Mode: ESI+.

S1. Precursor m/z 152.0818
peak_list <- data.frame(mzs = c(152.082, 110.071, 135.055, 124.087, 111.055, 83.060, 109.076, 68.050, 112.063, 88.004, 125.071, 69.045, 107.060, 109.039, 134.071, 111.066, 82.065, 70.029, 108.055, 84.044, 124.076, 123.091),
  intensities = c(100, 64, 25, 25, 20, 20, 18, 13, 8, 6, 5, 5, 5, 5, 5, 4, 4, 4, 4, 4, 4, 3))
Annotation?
Composition C7H10N3O+; not identified further. Estimated probability 1.00. Elutes at 11.7 min.
Peaks: 68.050 C4H6N+; 69.045 C3H5N2+; 70.029 C3H4NO+; 82.065 C5H8N+; 83.060 C4H7N2+; 84.044 C4H6NO+; 107.060 C6H7N2+; 108.055 C5H6N3+; 109.039 C5H5N2O+; 109.076 C6H9N2+; 110.071 C5H8N3+; 111.055 C5H7N2O+; 124.087 C6H10N3+; 125.071 C6H9N2O+; 134.071 C7H8N3+; 135.055 C7H7N2O+; 152.082 precursor

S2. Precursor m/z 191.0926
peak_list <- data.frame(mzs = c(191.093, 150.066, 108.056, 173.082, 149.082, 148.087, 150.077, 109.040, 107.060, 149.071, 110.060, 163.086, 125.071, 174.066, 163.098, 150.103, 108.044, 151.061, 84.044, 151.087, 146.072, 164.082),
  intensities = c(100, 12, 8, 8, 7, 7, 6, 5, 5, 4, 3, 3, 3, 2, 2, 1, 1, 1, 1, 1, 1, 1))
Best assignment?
Composition C9H11N4O+; not identified further. Estimated probability 1.00. Elutes at 11.7 min.
Peaks: 84.044 C4H6NO+; 107.060 C6H7N2+; 108.044 C6H6NO+; 108.056 C5H6N3+; 109.040 C5H5N2O+; 110.060 C6H8NO+; 125.071 C6H9N2O+; 146.072 C8H8N3+; 148.087 C8H10N3+; 149.071 C8H9N2O+; 149.082 C7H9N4+; 150.066 C7H8N3O+; 151.061 C6H7N4O+; 151.087 C8H11N2O+; 163.098 C8H11N4+; 164.082 C8H10N3O+; 173.082 C9H9N4+; 174.066 C9H8N3O+; 191.093 precursor

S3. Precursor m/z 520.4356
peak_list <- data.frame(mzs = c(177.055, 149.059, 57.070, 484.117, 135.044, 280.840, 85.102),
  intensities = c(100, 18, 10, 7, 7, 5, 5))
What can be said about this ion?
Ion C32H58NO4+, likely [M+NH4]+ of C32H54O4; structure open. Estimated probability 0.97. Elutes at 10.0 min.
Peaks: 57.070 C4H9+; 85.102 C6H13+; 135.044 C8H7O2+; 149.059 C9H9O2+; 177.055 C10H9O3+

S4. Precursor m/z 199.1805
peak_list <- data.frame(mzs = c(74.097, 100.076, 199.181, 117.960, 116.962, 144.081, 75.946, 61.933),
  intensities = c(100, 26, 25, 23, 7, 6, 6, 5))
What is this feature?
Ion C11H23N2O+, likely [M+H]+ of C11H22N2O; structure open. Class: Organic carbonic acids and derivatives. Estimated probability 0.97. Elutes at 3.9 min.
Peaks: 74.097 C4H12N+; 100.076 C5H10NO+; 199.181 precursor
Structure candidates for C11H22N2O [M+H]+, most likely first: 0.35 3-cyclohexyl-1,1-diethylurea, CCN(CC)C(=O)NC1CCCCC1; 0.65 something else

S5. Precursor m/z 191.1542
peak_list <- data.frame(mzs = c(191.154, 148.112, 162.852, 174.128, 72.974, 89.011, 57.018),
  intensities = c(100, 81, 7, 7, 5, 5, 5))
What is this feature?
Ion C12H19N2+, likely [M+H]+ of C12H18N2; structure open. Estimated probability 0.93. Elutes at 6.5 min.
Peaks: 148.112 C10H14N+; 174.128 C12H16N+; 191.154 precursor
Structure candidates for C12H18N2 [M+H]+, most likely first: 0.16 1-(2,3-dimethylphenyl)piperazine, Cc1cccc(N2CCNCC2)c1C; 0.11 1-(3,4-dimethylphenyl)piperazine, Cc1ccc(N2CCNCC2)cc1C; 0.10 1-(3,5-dimethylphenyl)piperazine, Cc1cc(C)cc(N2CCNCC2)c1; 0.63 something else

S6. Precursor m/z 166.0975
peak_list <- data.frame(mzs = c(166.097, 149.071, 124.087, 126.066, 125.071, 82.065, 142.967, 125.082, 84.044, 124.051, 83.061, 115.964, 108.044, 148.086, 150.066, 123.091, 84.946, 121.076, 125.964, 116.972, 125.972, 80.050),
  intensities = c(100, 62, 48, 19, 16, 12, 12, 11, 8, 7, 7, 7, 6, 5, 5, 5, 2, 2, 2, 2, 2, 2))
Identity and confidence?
Composition C8H12N3O+; not identified further. Estimated probability 1.00. Elutes at 11.7 min.
Peaks: 82.065 C5H8N+; 83.061 C4H7N2+; 84.044 C4H6NO+; 108.044 C6H6NO+; 123.091 C7H11N2+; 124.051 C5H6N3O+; 124.087 C6H10N3+; 125.071 C6H9N2O+; 126.066 C5H8N3O+; 148.086 C8H10N3+; 149.071 C8H9N2O+; 150.066 C7H8N3O+; 166.097 precursor

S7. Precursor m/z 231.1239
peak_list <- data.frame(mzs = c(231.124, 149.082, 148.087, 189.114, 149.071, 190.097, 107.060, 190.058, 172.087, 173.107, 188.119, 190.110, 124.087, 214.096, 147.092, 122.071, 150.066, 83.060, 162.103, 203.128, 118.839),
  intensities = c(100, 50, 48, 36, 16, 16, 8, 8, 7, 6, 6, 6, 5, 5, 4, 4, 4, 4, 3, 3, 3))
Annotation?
Composition C12H15N4O+; not identified further. Estimated probability 0.99. Elutes at 11.8 min.
Peaks: 83.060 C4H7N2+; 107.060 C6H7N2+; 122.071 C6H8N3+; 124.087 C6H10N3+; 147.092 C9H11N2+; 148.087 C8H10N3+; 149.071 C8H9N2O+; 149.082 C7H9N4+; 150.066 C7H8N3O+; 162.103 C9H12N3+; 172.087 C10H10N3+; 173.107 C11H13N2+; 188.119 C11H14N3+; 189.114 C10H13N4+; 190.097 C10H12N3O+; 190.110 C11H14N2O+•; 203.128 C11H15N4+; 231.124 precursor

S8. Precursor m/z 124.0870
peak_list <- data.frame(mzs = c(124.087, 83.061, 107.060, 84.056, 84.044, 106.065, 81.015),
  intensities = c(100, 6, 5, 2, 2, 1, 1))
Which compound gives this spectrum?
Composition C6H10N3+; not identified further. Class: Diazines. Estimated probability 1.00. Elutes at 6.2 min.
Peaks: 83.061 C4H7N2+; 84.056 C3H6N3+; 107.060 C6H7N2+; 124.087 precursor

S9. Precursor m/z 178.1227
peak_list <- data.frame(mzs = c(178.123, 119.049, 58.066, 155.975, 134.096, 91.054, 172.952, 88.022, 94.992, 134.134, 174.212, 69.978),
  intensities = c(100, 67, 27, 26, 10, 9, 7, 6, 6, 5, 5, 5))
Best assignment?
Composition C11H16NO+; not identified further. Estimated probability 1.00. Elutes at 2.1 min.
Peaks: 58.066 C3H8N+; 91.054 C7H7+; 119.049 C8H7O+; 134.096 C9H12N+; 178.123 precursor
Structure candidates for C11H16NO [M]+, most likely first: 0.17 (3-formylphenyl)methyl-trimethylazanium, C[N+](C)(C)Cc1cccc(C=O)c1; 0.17 (2-formylphenyl)methyl-trimethylazanium, C[N+](C)(C)Cc1ccccc1C=O; 0.16 trimethyl(phenacyl)azanium, C[N+](C)(C)CC(=O)c1ccccc1; 0.04 (4-formylphenyl)methyl-trimethylazanium, C[N+](C)(C)Cc1ccc(C=O)cc1; 0.46 something else

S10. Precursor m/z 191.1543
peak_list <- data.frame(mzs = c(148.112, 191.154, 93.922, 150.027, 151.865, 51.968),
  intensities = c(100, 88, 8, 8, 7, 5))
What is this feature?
Ion C12H19N2+, likely [M+H]+ of C12H18N2; structure open. Estimated probability 0.90. Elutes at 5.5 min.
Peaks: 148.112 C10H14N+; 191.154 precursor
Structure candidates for C12H18N2 [M+H]+, most likely first: 0.12 1-(2,3-dimethylphenyl)piperazine, Cc1cccc(N2CCNCC2)c1C; 0.11 1-(2,4-dimethylphenyl)piperazine, Cc1ccc(N2CCNCC2)c(C)c1; 0.09 1-(3,4-dimethylphenyl)piperazine, Cc1ccc(N2CCNCC2)cc1C; 0.68 something else

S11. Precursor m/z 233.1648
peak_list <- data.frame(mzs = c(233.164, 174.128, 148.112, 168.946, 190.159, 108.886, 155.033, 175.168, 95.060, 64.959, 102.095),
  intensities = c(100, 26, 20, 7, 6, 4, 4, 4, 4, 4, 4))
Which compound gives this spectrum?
Composition C14H21N2O+; not identified further. Estimated probability 0.99. Elutes at 8.2 min.
Peaks: 95.060 C5H7N2+; 148.112 C10H14N+; 174.128 C12H16N+; 190.159 C13H20N+; 233.164 precursor
Structure candidates for C14H20N2O [M+H]+, most likely first: 0.06 N-(1-benzylpiperidin-4-yl)acetamide, CC(=O)NC1CCN(Cc2ccccc2)CC1; 0.05 N-[(4-phenylpiperidin-4-yl)methyl]acetamide, CC(=O)NCC1(c2ccccc2)CCNCC1; 0.89 something else

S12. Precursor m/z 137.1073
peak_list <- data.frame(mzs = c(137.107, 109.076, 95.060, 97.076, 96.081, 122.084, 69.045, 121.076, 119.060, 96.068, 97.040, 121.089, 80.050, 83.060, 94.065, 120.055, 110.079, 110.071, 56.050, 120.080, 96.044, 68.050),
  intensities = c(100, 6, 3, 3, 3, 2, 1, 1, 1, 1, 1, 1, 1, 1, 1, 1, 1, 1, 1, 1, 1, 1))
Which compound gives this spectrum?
Composition C8H13N2+; not identified further. Class: Diazines. Estimated probability 1.00. Elutes at 11.8 min.
Peaks: 56.050 C3H6N+; 68.050 C4H6N+; 69.045 C3H5N2+; 80.050 C5H6N+; 83.060 C4H7N2+; 94.065 C6H8N+; 95.060 C5H7N2+; 96.081 C6H10N+; 97.076 C5H9N2+; 109.076 C6H9N2+; 120.080 C8H10N+; 121.076 C7H9N2+; 121.089 C8H11N+•; 122.084 C7H10N2+•; 137.107 precursor

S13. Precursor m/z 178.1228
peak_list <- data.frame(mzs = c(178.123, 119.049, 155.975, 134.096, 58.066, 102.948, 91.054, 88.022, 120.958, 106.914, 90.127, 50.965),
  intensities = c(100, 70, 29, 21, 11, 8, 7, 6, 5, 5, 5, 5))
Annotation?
Composition C11H16NO+; not identified further. Estimated probability 1.00. Elutes at 0.3 min.
Peaks: 58.066 C3H8N+; 91.054 C7H7+; 119.049 C8H7O+; 134.096 C9H12N+; 178.123 precursor
Structure candidates for C11H16NO [M]+, most likely first: 0.23 trimethyl(phenacyl)azanium, C[N+](C)(C)CC(=O)c1ccccc1; 0.18 (3-formylphenyl)methyl-trimethylazanium, C[N+](C)(C)Cc1cccc(C=O)c1; 0.17 (2-formylphenyl)methyl-trimethylazanium, C[N+](C)(C)Cc1ccccc1C=O; 0.04 (4-formylphenyl)methyl-trimethylazanium, C[N+](C)(C)Cc1ccc(C=O)cc1; 0.38 something else

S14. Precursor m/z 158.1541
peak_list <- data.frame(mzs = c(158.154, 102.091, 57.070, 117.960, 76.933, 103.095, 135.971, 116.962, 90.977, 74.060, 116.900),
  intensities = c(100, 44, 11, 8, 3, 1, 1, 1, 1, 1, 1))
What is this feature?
Ion C9H20NO+, likely [M+H]+ of C9H19NO; structure open. Estimated probability 0.96. Elutes at 4.6 min.
Peaks: 57.070 C4H9+; 102.091 C5H12NO+; 158.154 precursor

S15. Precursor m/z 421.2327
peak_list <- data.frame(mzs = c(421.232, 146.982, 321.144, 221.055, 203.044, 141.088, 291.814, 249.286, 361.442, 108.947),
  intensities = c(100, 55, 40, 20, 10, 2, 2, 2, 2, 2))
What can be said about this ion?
Ion C18H39NaO7P+, likely [M+Na]+ of C18H39O7P; structure open. Class: Organic phosphoric acids and derivatives. Estimated probability 1.00. Elutes at 6.5 min.
Peaks: 146.982 C2H5NaO4P+; 203.044 C6H13NaO4P+; 221.055 C6H15NaO5P+; 321.144 C12H27NaO6P+; 421.232 precursor
Structure candidates for C18H39O7P [M+Na]+, most likely first: 0.17 Tri(butoxyethyl)phosphate, CCCCOCCOP(=O)(OCCOCCCC)OCCOCCCC; 0.83 something else

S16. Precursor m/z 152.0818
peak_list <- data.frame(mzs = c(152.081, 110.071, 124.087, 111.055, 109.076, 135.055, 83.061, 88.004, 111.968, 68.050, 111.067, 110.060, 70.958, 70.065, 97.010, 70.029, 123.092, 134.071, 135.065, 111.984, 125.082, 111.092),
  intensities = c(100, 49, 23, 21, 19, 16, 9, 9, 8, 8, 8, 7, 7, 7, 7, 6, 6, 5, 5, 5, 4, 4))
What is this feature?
Composition C7H10N3O+; not identified further. Estimated probability 1.00. Elutes at 9.3 min.
Peaks: 68.050 C4H6N+; 70.029 C3H4NO+; 70.065 C4H8N+; 83.061 C4H7N2+; 109.076 C6H9N2+; 110.060 C6H8NO+; 110.071 C5H8N3+; 111.055 C5H7N2O+; 124.087 C6H10N3+; 134.071 C7H8N3+; 135.055 C7H7N2O+; 152.081 precursor

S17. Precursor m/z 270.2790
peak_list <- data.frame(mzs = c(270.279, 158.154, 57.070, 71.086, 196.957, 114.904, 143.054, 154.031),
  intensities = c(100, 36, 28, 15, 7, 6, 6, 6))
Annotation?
Ion C17H36NO+, likely [M+H]+ of C17H35NO; structure open. Estimated probability 0.95. Elutes at 7.8 min.
Peaks: 57.070 C4H9+; 71.086 C5H11+; 158.154 C9H20NO+; 270.279 precursor
Structure candidates for C17H35NO [M+H]+, most likely first: 0.28 N,N-bis(2-ethylhexyl)formamide, CCCCC(CC)CN(C=O)CC(CC)CCCC; 0.06 N,N-dioctylformamide, CCCCCCCCN(C=O)CCCCCCCC; 0.04 N-octylnonanamide, CCCCCCCCNC(=O)CCCCCCCC; 0.62 something else

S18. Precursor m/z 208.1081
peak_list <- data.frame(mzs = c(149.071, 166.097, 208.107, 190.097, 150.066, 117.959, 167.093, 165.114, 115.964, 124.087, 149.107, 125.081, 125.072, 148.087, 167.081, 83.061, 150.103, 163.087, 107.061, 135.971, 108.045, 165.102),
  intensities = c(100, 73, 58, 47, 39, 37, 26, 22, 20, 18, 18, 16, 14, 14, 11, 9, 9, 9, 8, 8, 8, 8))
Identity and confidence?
Ion C10H14N3O2+, likely [M+H]+ of C10H13N3O2; structure open. Estimated probability 0.82. Elutes at 11.8 min.
Peaks: 83.061 C4H7N2+; 107.061 C6H7N2+; 108.045 C6H6NO+; 124.087 C6H10N3+; 148.087 C8H10N3+; 149.071 C8H9N2O+; 149.107 C9H13N2+; 150.066 C7H8N3O+; 150.103 C8H12N3+; 163.087 C9H11N2O+; 165.102 C9H13N2O+; 166.097 C8H12N3O+; 167.081 C8H11N2O2+; 167.093 C9H13NO2+•; 190.097 C10H12N3O+; 208.107 precursor

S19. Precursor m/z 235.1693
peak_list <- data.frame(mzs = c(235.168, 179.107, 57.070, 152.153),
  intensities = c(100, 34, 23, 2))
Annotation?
Ion C15H23O2+, likely [M+H]+ of C15H22O2; structure open. Estimated probability 0.91. Elutes at 6.3 min.
Peaks: 57.070 C4H9+; 179.107 C11H15O2+; 235.168 precursor
Structure candidates for C15H22O2 [M+H]+, most likely first: 0.32 3,5-Ditert-butyl-4-hydroxybenzaldehyde, CC(C)(C)c1cc(C=O)cc(C(C)(C)C)c1O; 0.09 3,5-Di-tert-butylsalicylaldehyde, CC(C)(C)c1cc(C=O)c(O)c(C(C)(C)C)c1; 0.04 5-tert-butyl-2,2,7-trimethyl-3H-1-benzofuran-6-ol, Cc1c(O)c(C(C)(C)C)cc2c1OC(C)(C)C2; 0.55 something else

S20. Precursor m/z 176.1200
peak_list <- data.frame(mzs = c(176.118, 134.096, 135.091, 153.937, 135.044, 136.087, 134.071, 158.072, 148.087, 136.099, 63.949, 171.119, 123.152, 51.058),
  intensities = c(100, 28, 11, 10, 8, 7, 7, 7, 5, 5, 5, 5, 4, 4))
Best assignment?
Composition C10H14N3+; not identified further. Estimated probability 0.91. Elutes at 9.1 min.
Peaks: 134.071 C7H8N3+; 134.096 C9H12N+; 135.091 C8H11N2+; 136.087 C7H10N3+; 136.099 C8H12N2+•; 148.087 C8H10N3+; 176.118 precursor

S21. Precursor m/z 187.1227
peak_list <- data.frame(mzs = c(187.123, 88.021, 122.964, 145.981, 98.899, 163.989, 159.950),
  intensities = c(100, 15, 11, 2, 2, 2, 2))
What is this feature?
No annotation. Elutes at 8.1 min.

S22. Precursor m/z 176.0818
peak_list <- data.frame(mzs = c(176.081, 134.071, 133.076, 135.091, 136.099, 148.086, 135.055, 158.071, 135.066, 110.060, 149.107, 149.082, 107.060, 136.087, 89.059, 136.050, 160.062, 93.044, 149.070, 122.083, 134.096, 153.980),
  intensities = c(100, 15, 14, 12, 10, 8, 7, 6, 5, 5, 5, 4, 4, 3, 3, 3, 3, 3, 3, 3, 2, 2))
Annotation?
Composition C9H10N3O+; not identified further. Estimated probability 0.99. Elutes at 11.8 min.
Peaks: 93.044 C5H5N2+; 107.060 C6H7N2+; 110.060 C6H8NO+; 122.083 C7H10N2+•; 133.076 C8H9N2+; 134.071 C7H8N3+; 135.055 C7H7N2O+; 136.050 C6H6N3O+; 148.086 C8H10N3+; 149.070 C8H9N2O+; 158.071 C9H8N3+; 176.081 precursor

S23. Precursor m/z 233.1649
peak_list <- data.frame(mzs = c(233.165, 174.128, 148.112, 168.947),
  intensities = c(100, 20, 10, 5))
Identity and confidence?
Composition C14H21N2O+; not identified further. Estimated probability 0.99. Elutes at 7.5 min.
Peaks: 148.112 C10H14N+; 174.128 C12H16N+; 233.165 precursor

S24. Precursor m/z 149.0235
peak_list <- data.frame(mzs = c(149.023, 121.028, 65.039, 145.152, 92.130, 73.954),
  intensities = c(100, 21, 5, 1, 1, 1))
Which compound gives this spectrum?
Composition C8H5O3+; not identified further. Estimated probability 1.00. Elutes at 4.9 min.
Peaks: 65.039 C5H5+; 121.028 C7H5O2+; 149.023 precursor

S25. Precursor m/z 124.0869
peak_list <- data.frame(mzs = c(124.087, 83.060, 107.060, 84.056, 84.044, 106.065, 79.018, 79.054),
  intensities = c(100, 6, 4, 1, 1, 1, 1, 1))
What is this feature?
Composition C6H10N3+; not identified further. Class: Diazines. Estimated probability 1.00. Elutes at 6.5 min.
Peaks: 83.060 C4H7N2+; 84.056 C3H6N3+; 107.060 C6H7N2+; 124.087 precursor

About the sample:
Acquired on: Q Exactive
Sample: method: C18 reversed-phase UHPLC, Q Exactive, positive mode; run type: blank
Dataset: SEED - Rat Cecum
Tags: SEED, CMI, rat, cecum
MassIVE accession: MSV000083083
